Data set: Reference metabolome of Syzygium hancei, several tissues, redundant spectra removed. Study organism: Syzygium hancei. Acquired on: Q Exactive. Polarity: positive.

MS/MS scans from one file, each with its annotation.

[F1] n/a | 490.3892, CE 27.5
[57.071,65] [C4H9+]|[67.055,18] [C5H7+]|[69.891,35]|[72.045,24]|[81.071,30] [C6H9+]|[85.066,30] [C5H9O+]|[93.070,20] [C7H9+]|[95.086,20] [C7H11+]|[109.101,24] [C8H13+]|[151.075,17] [C9H11O2+]|
[167.071,100] [C9H11O3+]|[203.180,22] [C15H23+]|[233.154,24] [C15H21O2+]|[445.333,90] [C28H45O4+ (loss of C2H7N)]
Composition C30H52NO4+; not identified further. Confidence 0.99.

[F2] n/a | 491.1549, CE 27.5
[61.029,6] [C2H5O2+]|[67.055,5] [C5H7+]|[69.071,5] [C5H9+]|[79.055,5] [C6H7+]|[81.071,15] [C6H9+]|[83.086,5] [C6H11+]|[85.029,7] [C4H5O2+]|[93.070,6] [C7H9+]|[95.086,9] [C7H11+]|[107.086,4] [C8H11+]|
[109.102,5] [C8H13+]|[313.071,9] [C17H13O6+]|[314.079,25] [C17H14O6+•]|[329.102,100] [C18H17O6+]
Ion C24H27O11+, likely [M+H]+ of C24H26O11; structure open. Confidence 0.96.

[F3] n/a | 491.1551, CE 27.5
[67.055,5] [C5H7+]|[95.050,4]|[105.070,4] [C8H9+]|[121.029,4] [C7H5O2+]|[135.044,8] [C8H7O2+]|[153.018,3]|[163.039,5] [C9H7O3+]|[181.050,8] [C9H9O4+]|[267.065,4] [C16H11O4+]|[268.073,7]|
[281.081,36] [C17H13O4+]|[296.068,9]|[311.091,100] [C18H15O5+]|[473.145,29] [C24H25O10+ (loss of H2O)]
Composition C24H27O11+; not identified further. Confidence 0.99.

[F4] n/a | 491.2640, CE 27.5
[55.055,82] [C4H7+]|[67.055,61] [C5H7+]|[79.055,67] [C6H7+]|[81.071,59] [C6H9+]|[83.086,47] [C6H11+]|[91.055,40] [C7H7+]|[93.071,50] [C7H9+]|[97.102,100] [C7H13+]|[107.050,54] [C7H7O+]|[125.096,69] [C8H13O+]|
[189.112,47] [C9H17O4+]|[219.138,80] [C14H19O2+]|[459.274,57]|[491.263,59] [C27H39O8+ precursor]
Composition C27H39O8+; not identified further. Confidence 0.93.

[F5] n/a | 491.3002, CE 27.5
[55.055,34] [C4H7+]|[67.055,73] [C5H7+]|[79.055,84] [C6H7+]|[81.034,66] [C5H5O+]|[81.071,72] [C6H9+]|[91.055,100] [C7H7+]|[93.071,64] [C7H9+]|[95.050,33] [C6H7O+]|[105.070,67] [C8H9+]|[119.086,43] [C9H11+]|
[147.117,39] [C11H15+]|[193.122,34] [C12H17O2+]|[473.290,42] [C28H41O6+ (loss of H2O)]|[491.302,52] [C28H43O7+ precursor]
Composition C28H43O7+; not identified further. Confidence 0.93.

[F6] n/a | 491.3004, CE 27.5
[55.055,42] [C4H7+]|[67.055,83] [C5H7+]|[79.055,100] [C6H7+]|[81.034,70] [C5H5O+]|[81.071,81] [C6H9+]|[83.050,34] [C5H7O+]|[91.055,97] [C7H7+]|[93.070,89] [C7H9+]|[95.050,49] [C6H7O+]|[95.086,42] [C7H11+]|
[105.070,55] [C8H9+]|[107.086,33] [C8H11+]|[119.086,47] [C9H11+]|[473.290,43] [C28H41O6+ (loss of H2O)]
Composition C28H43O7+; not identified further. Confidence 0.93.

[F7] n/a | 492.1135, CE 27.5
[132.045,8] [C8H6NO+]|[153.018,17] [C7H5O4+]|[178.050,100] [C9H8NO3+]
Composition C22H22NO12+; not identified further. Confidence 0.99.

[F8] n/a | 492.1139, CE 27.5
[81.034,4] [C5H5O+]|[132.045,6] [C8H6NO+]|[153.018,40] [C7H5O4+]|[178.050,100] [C9H8NO3+]|[297.061,4]
Ion C22H22NO12+, likely [M+H]+ of C22H21NO12; structure open. Class: Organooxygen compounds. Confidence 0.97.

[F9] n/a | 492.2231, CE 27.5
[67.055,9] [C5H7+]|[95.086,19] [C7H11+]|[105.070,8] [C8H9+]|[106.029,22] [C6H4NO+]|[119.086,11] [C9H11+]|[123.081,10] [C8H11O+]|[124.040,100] [C6H6NO2+]|[147.117,10] [C11H15+]|[149.096,16] [C10H13O+]|[189.127,17] [C13H17O+]|
[207.138,16] [C13H19O2+]|[268.082,48] [C12H14NO6+]|[286.092,36] [C12H16NO7+]|[474.213,8] [C25H32NO8+ (loss of H2O)]
Composition C25H34NO9+; not identified further. Confidence 0.94.

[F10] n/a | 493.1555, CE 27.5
[153.019,46] [C7H5O4+]|[205.050,62] [C11H9O4+]|[217.050,40] [C12H9O4+]|[223.060,50] [C11H11O5+]|[235.059,44]|[247.060,100] [C13H11O5+]|[259.060,90] [C14H11O5+]|[277.072,58]|[289.071,87]|[301.070,75]|
[313.070,61]|[325.098,58]|[343.081,56] [C18H15O7+]|[391.101,40]
Ion C20H29O14+, likely [M+H]+ of C20H28O14; structure open. Confidence 0.98.
Ranked candidates for C20H28O14 [M+H]+: CC(=O)c1c(O)c(C2OC(CO)C(O)C(O)C2O)c(O)c(C2OC(CO)C(O)C(O)C2O)c1O 0.49; not listed 0.51

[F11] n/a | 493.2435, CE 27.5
[67.055,19] [C5H7+]|[81.034,17] [C5H5O+]|[81.071,27] [C6H9+]|[91.055,17] [C7H7+]|[93.071,18] [C7H9+]|[95.050,21] [C6H7O+]|[95.086,19] [C7H11+]|[109.102,45] [C8H13+]|[119.086,24] [C9H11+]|[121.029,100] [C7H5O2+]|
[135.117,40] [C10H15+]|[139.039,19] [C7H7O3+]|[193.159,22] [C13H21O+]|[211.169,18]
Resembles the [M+H]+ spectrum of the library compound (CC1=CC(=O)CC(C)(C)C1CCC(C)OC1OC(COC(=O)c2cc(O)c(O)c(O)c2)C(O)C(O)C1O, m/z 525.2330); the precursor differs by -O2. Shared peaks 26, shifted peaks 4. Ion C26H37O9+, neutral C26H36O9. Probably two oxygens fewer; the site is not known. The link is tentative.

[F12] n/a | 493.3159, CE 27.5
[67.055,87] [C5H7+]|[69.071,25] [C5H9+]|[79.055,85] [C6H7+]|[81.071,84] [C6H9+]|[91.055,66] [C7H7+]|[93.071,90] [C7H9+]|[95.086,33] [C7H11+]|[105.070,42] [C8H9+]|[107.086,38] [C8H11+]|[147.117,36] [C11H15+]|
[207.138,31] [C13H19O2+]|[269.175,36] [C15H25O4+]|[281.175,47] [C16H25O4+]|[475.306,100] [C28H43O6+ (loss of H2O)]
Composition C28H45O7+; not identified further. Confidence 0.96.

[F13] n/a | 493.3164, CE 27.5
[67.055,14] [C5H7+]|[79.055,11] [C6H7+]|[81.071,18] [C6H9+]|[91.055,14] [C7H7+]|[93.071,14] [C7H9+]|[95.086,23] [C7H11+]|[105.070,13] [C8H9+]|[107.086,10] [C8H11+]|[109.102,16] [C8H13+]|[123.081,12] [C8H11O+]|
[137.060,60] [C8H9O2+]|[151.075,100] [C9H11O2+]|[163.075,11] [C10H11O2+]|[191.107,17] [C12H15O2+]
Best ion formula, uncertain: C28H45O7+. Confidence 0.88.

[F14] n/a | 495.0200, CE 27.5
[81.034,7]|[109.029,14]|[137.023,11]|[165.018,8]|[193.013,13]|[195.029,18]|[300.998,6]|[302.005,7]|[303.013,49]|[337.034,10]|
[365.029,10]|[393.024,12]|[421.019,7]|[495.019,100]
Unknown.

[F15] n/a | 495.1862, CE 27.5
[69.034,6] [C4H5O+]|[79.055,6] [C6H7+]|[81.034,9] [C5H5O+]|[93.070,7] [C7H9+]|[97.029,6] [C5H5O2+]|[109.029,6] [C6H5O2+]|[121.102,5] [C9H13+]|[127.039,8] [C6H7O3+]|[145.101,5] [C11H13+]|[153.018,100] [C7H5O4+]|
[163.112,11] [C11H15O+]|[171.029,9] [C7H7O5+]|[181.122,13] [C11H17O2+]|[297.060,8] [C13H13O8+]
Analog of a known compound (CC1=C(CCC(C)OC2OC(COC(=O)c3cc(O)c(O)c(O)c3)C(O)C(O)C2O)C(C)(C)CC(=O)C1); mass difference -30.0470, -C2H6. 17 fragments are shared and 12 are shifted. Ion C24H31O11+, neutral C24H30O11. The formula is firmer than the structure.

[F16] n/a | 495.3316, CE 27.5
[67.055,19] [C5H7+]|[81.071,29] [C6H9+]|[83.013,21] [C4H3O2+]|[93.070,18] [C7H9+]|[95.086,19] [C7H11+]|[181.050,33] [C9H9O4+]|[195.065,29] [C10H11O4+]|[199.060,48] [C9H11O5+]|[223.097,16] [C12H15O4+]|[237.112,25] [C13H17O4+]|
[249.112,35] [C14H17O4+]|[459.311,49] [C28H43O5+ (loss of 2 H2O)]|[477.322,100] [C28H45O6+ (loss of H2O)]|[495.334,42] [C28H47O7+ precursor]
Best ion formula, uncertain: C28H47O7+. Confidence 0.81.

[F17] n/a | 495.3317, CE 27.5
[57.071,100] [C4H9+]|[69.071,16] [C5H9+]|[81.071,25] [C6H9+]|[85.065,73] [C5H9O+]|[93.071,16] [C7H9+]|[95.086,18] [C7H11+]|[107.086,17] [C8H11+]|[109.065,16] [C7H9O+]|[125.060,30] [C7H9O2+]|[177.091,42] [C11H13O2+]|
[349.274,16] [C22H37O3+]|[388.297,17] [C25H40O3+•]|[389.305,23] [C25H41O3+]|[433.331,58] [C27H45O4+ (loss of CH2O3)]
Composition C28H47O7+; not identified further. Confidence 0.98.

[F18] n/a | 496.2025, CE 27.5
[72.045,23] [C3H6NO+]|[90.056,28] [C3H8NO2+]|[98.024,18] [C4H4NO2+]|[109.029,25] [C6H5O2+]|[116.035,24] [C4H6NO3+]|[124.076,25] [C7H10NO+]|[142.086,18] [C7H12NO2+]|[184.097,34] [C9H14NO3+]|[202.108,100] [C9H16NO4+]|[220.118,16] [C9H18NO5+]|
[262.129,22] [C11H20NO6+]|[328.139,70] [C15H22NO7+]|[364.160,22] [C15H26NO9+]|[478.192,18] [C20H32NO12+ (loss of H2O)]
Best ion formula, uncertain: C20H34NO13+. Confidence 0.75.

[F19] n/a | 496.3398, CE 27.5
[57.071,3]|[60.082,18] [C3H10N+]|[71.074,7]|[86.097,51] [C5H12N+]|[98.985,4]|[104.107,100] [C5H14NO+]|[125.000,29] [C2H6O4P+]|[184.073,95] [C5H15NO4P+]|[478.330,9] [C24H49NO6P+ (loss of H2O)]|[496.340,26] [C24H51NO7P+ precursor]
LPC 16:0, C24H50NO7P, [M+H]+; lysophosphatidylcholine by its class-specific fragments.

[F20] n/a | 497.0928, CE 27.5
[61.029,8] [C2H5O2+]|[85.029,5] [C4H5O2+]|[91.040,4] [C3H7O3+]|[97.029,4] [C5H5O2+]|[153.018,6] [C7H5O4+]|[169.013,9] [C7H5O5+]|[261.041,4]|[289.034,4]|[335.040,100] [C15H11O9+]
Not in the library, but it fragments like Isoquercitroside (O=c1c(OC2OC(C(O)CO)C(O)C2O)c(-c2ccc(O)c(O)c2)oc2cc(O)cc(O)c12) offset by +31.9898 = +O2. 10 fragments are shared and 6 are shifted. That gives C21H20O14 ([M+H]+). Probably two more oxygens; the site is not known.

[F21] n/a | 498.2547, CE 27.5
[69.034,25] [C4H5O+]|[69.071,19] [C5H9+]|[73.029,46] [C3H5O2+]|[81.071,17] [C6H9+]|[85.029,54] [C4H5O2+]|[97.029,46] [C5H5O2+]|[115.039,22] [C5H7O3+]|[123.117,100] [C9H15+]|[127.039,24] [C6H7O3+]|[133.050,25] [C5H9O4+]|
[145.050,24] [C6H9O4+]|[151.112,34] [C10H15O+]|[169.122,32] [C10H17O2+]|[283.154,19]
Ion C21H40NO12+, likely [M+NH4]+ of C21H36O12; structure open. Confidence 0.97.

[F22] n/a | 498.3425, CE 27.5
[67.055,60] [C5H7+]|[69.071,17] [C5H9+]|[79.055,33] [C6H7+]|[81.071,74] [C6H9+]|[91.055,18] [C7H7+]|[93.070,58] [C7H9+]|[95.086,23] [C7H11+]|[104.107,21]|[107.086,30] [C8H11+]|[149.133,36] [C11H17+]|
[184.074,21] [C9H12O4+•]|[236.149,51] [C10H22NO5+]|[269.175,83] [C15H25O4+]|[463.305,100] [C27H43O6+ (loss of H2O + NH3)]
Composition C27H48NO7+; not identified further. Confidence 1.00.

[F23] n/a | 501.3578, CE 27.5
[81.071,43] [C6H9+]|[95.086,51] [C7H11+]|[105.070,46] [C8H9+]|[107.086,48] [C8H11+]|[119.086,57] [C9H11+]|[145.101,39] [C11H13+]|[147.117,37] [C11H15+]|[173.133,73] [C13H17+]|[175.148,100] [C13H19+]|[191.143,46] [C13H19O+]|
[203.180,72] [C15H23+]|[233.154,39]|[235.170,48] [C15H23O2+]|[251.164,52]
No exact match. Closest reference: Asiatic Acid, CC1CCC2(C(=O)O)CCC3(C)C(=CCC4C5(C)CC(O)C(O)C(C)(CO)C5CCC43C)C2C1C ([M+H-H2O]+ 471.3469), shifted by +30.0106 (+CH2O). (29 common, 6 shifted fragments) Ion formula C31H49O5+. The link is tentative.

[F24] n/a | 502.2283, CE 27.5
[71.050,10] [C4H7O+]|[81.034,6] [C5H5O+]|[81.071,15] [C6H9+]|[85.029,5] [C4H5O2+]|[93.070,8] [C7H9+]|[107.086,9] [C8H11+]|[109.029,5] [C6H5O2+]|[127.039,8] [C6H7O3+]|[135.117,11] [C10H15+]|[153.018,100] [C7H5O4+]|
[153.127,57] [C10H17O+]|[171.029,13] [C7H7O5+]|[297.061,5] [C13H13O8+]|[315.071,32] [C13H15O9+]
Ion C23H36NO11+, likely [M+NH4]+ of C23H32O11; structure open. Confidence 0.98.
Ranked candidates for C23H32O11 [M+NH4]+: CC1(C)OC2(C)CCC1CC2OC1OC(COC(=O)c2cc(O)c(O)c(O)c2)C(O)C(O)C1O 0.24; CC(C)(O)C1CC=C(COC2OC(COC(=O)c3cc(O)c(O)c(O)c3)C(O)C(O)C2O)CC1 0.05; not listed 0.71

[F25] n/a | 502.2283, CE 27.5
[71.050,8] [C4H7O+]|[81.034,4] [C5H5O+]|[81.071,13] [C6H9+]|[85.029,4] [C4H5O2+]|[93.071,7] [C7H9+]|[107.086,5] [C8H11+]|[109.029,4]|[127.039,6] [C6H7O3+]|[135.117,13] [C10H15+]|[153.018,100] [C7H5O4+]|
[153.128,64] [C10H17O+]|[171.029,14] [C7H7O5+]|[297.059,4]|[315.071,31] [C13H15O9+]
Ion C23H36NO11+, likely [M+NH4]+ of C23H32O11; structure open. Confidence 0.99.
Ranked candidates for C23H32O11 [M+NH4]+: CC1(C)OC2(C)CCC1CC2OC1OC(COC(=O)c2cc(O)c(O)c(O)c2)C(O)C(O)C1O 0.24; CC(C)(O)C1CC=C(COC2OC(COC(=O)c3cc(O)c(O)c(O)c3)C(O)C(O)C2O)CC1 0.05; not listed 0.71

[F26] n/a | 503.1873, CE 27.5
[69.034,17] [C4H5O+]|[71.050,5] [C4H7O+]|[81.034,23] [C5H5O+]|[85.029,18] [C4H5O2+]|[97.029,7] [C5H5O2+]|[99.045,6] [C5H7O2+]|[127.039,3]|[161.071,8] [C9H9N2O+]|[163.087,6] [C9H11N2O+]|[189.066,7] [C10H9N2O2+]|
[191.081,5] [C10H11N2O2+]|[207.077,100] [C10H11N2O3+]|[323.124,39] [C15H19N2O6+]|[341.134,91] [C15H21N2O7+]
Ion C21H31N2O12+, likely [M+H]+ of C21H30N2O12; structure open. Confidence 0.92.

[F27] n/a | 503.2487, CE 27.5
[69.034,4]|[81.071,4]|[105.070,3]|[107.086,12] [C8H11+]|[109.065,4] [C7H9O+]|[109.102,5] [C8H13+]|[121.101,10] [C9H13+]|[133.101,100] [C10H13+]|[135.081,11] [C9H11O+]|[137.096,54] [C9H13O+]|
[149.133,10] [C11H17+]|[173.133,7] [C13H17+]|[191.143,48] [C13H19O+]|[209.154,26] [C13H21O2+]
Composition C24H39O11+; not identified further. Confidence 1.00.

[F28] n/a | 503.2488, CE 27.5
[69.034,5] [C4H5O+]|[81.070,4]|[91.055,4] [C7H7+]|[107.086,15] [C8H11+]|[109.065,6] [C7H9O+]|[109.102,5] [C8H13+]|[121.101,10] [C9H13+]|[133.101,100] [C10H13+]|[135.081,12] [C9H11O+]|[137.096,54] [C9H13O+]|
[149.133,14] [C11H17+]|[165.128,4] [C11H17O+]|[191.143,57] [C13H19O+]|[209.154,43] [C13H21O2+]
Composition C24H39O11+; not identified further. Confidence 1.00.

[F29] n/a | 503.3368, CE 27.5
[81.071,6] [C6H9+]|[93.071,8] [C7H9+]|[95.086,8] [C7H11+]|[105.070,11] [C8H9+]|[107.086,9] [C8H11+]|[119.086,14] [C9H11+]|[121.101,8] [C9H13+]|[133.101,9] [C10H13+]|[145.101,8] [C11H13+]|[173.133,7] [C13H17+]|
[175.149,8] [C13H19+]|[189.164,9] [C14H21+]|[467.316,7]|[503.337,100] [C30H47O6+ precursor]
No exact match. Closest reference: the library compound, CC1(C(=O)O)CCC2(C)CCC3(C)C(=C2C1)CC(=O)C1C2(C)CCC(=O)C(C)(C)C2CCC13C ([M+H]+ 469.3312), shifted by +34.0055 (+H2O2). (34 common, 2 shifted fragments) That gives C30H46O6 ([M+H]+). Probably two hydroxyls across a double bond; the site is not known. The scaffold is a hypothesis.

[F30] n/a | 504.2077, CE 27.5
[72.045,25] [C3H6NO+]|[81.034,16] [C5H5O+]|[90.056,34] [C3H8NO2+]|[98.024,18] [C4H4NO2+]|[109.029,27] [C6H5O2+]|[116.035,20] [C4H6NO3+]|[124.076,24] [C7H10NO+]|[142.086,18] [C7H12NO2+]|[184.097,35] [C9H14NO3+]|[202.108,100] [C9H16NO4+]|
[220.118,20] [C9H18NO5+]|[262.129,22] [C11H20NO6+]|[328.139,48] [C15H22NO7+]|[364.160,14] [C15H26NO9+]
Ion C22H34NO12+, likely [M+H]+ of C22H33NO12; structure open. Confidence 0.97.

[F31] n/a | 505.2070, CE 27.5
[79.055,8] [C6H7+]|[81.071,9] [C6H9+]|[91.055,9] [C7H7+]|[105.070,11] [C8H9+]|[107.086,23] [C8H11+]|[109.102,8] [C8H13+]|[121.102,12] [C9H13+]|[122.073,8]|[133.101,100] [C10H13+]|[135.081,11] [C9H11O+]|
[137.096,63] [C9H13O+]|[149.133,9] [C11H17+]|[153.018,65] [C7H5O4+]|[191.143,47] [C13H19O+]
Composition C26H33O10+; not identified further. Class: Fatty Acyls. Confidence 0.99.

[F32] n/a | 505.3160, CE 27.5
[67.055,68] [C5H7+]|[79.055,91] [C6H7+]|[81.071,52] [C6H9+]|[91.055,77] [C7H7+]|[93.070,100] [C7H9+]|[95.050,27] [C6H7O+]|[95.086,41] [C7H11+]|[105.070,55] [C8H9+]|[119.086,36] [C9H11+]|[147.117,55] [C11H15+]|
[171.117,44] [C13H15+]|[207.138,52] [C13H19O2+]|[281.175,76] [C16H25O4+]|[487.305,69] [C29H43O6+ (loss of H2O)]
Composition C29H45O7+; not identified further. Confidence 0.97.

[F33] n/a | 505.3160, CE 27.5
[67.055,72] [C5H7+]|[79.055,100] [C6H7+]|[81.071,53] [C6H9+]|[91.055,77] [C7H7+]|[93.070,94] [C7H9+]|[95.050,27] [C6H7O+]|[95.086,33] [C7H11+]|[105.070,54] [C8H9+]|[119.086,33] [C9H11+]|[147.117,49] [C11H15+]|
[171.117,39] [C13H15+]|[207.138,46] [C13H19O2+]|[281.175,70] [C16H25O4+]|[487.305,67] [C29H43O6+ (loss of H2O)]
Composition C29H45O7+; not identified further. Confidence 0.97.
